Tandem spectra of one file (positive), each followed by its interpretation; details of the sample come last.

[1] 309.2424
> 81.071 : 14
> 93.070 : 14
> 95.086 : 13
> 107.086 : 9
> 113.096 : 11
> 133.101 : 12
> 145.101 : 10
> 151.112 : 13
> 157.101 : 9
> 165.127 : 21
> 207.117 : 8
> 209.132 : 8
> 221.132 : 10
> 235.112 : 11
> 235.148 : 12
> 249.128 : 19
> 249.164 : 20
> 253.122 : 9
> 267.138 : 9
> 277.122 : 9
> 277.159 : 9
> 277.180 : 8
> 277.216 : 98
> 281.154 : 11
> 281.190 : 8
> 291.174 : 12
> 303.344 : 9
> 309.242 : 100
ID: Composition C19H33O3+; not identified further. Class: Fatty Acyls. Estimated probability 0.99. RT 12.2 min.
Structure candidates for C19H32O3 [M+H]+, most likely first: CCC=CCC1C(=O)CCC1CCCCCCCC(=O)OC, p=0.13; methyl (7E)-7-(2-hexyl-5-oxocyclopentylidene)heptanoate, CCCCCCC1CCC(=O)C1=CCCCCCC(=O)OC, p=0.04; something else, p=0.83

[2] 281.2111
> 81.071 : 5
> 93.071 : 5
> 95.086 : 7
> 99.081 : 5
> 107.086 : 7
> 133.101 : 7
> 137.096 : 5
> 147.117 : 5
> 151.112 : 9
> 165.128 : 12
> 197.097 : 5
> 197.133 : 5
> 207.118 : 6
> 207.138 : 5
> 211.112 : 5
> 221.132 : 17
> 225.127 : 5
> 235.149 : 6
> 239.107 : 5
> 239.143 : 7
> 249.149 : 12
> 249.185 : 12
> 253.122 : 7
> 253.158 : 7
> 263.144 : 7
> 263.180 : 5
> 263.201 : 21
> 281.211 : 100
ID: Composition C17H29O3+; not identified further. Estimated probability 0.91. RT 12.2 min.

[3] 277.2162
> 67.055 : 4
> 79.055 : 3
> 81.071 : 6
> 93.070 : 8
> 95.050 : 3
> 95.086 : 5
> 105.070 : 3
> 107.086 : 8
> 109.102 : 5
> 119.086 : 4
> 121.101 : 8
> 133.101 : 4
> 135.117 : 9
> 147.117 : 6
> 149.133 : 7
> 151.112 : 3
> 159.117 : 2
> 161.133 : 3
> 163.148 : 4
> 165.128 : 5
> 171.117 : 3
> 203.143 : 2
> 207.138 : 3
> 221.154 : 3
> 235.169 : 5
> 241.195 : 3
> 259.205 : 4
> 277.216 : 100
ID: Composition C18H29O2+; not identified further. Estimated probability 1.00. RT 12.2 min.

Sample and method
Listed for the study as a whole: Synechococcus, environmental samples
Instrument: Orbitrap QExactive HF
Preparation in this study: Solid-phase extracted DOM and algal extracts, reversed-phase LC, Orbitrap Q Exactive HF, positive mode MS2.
Material: mixture of algal extract and marine DOM
Dataset: DOM Interlab-LCMS 2021 - lab15
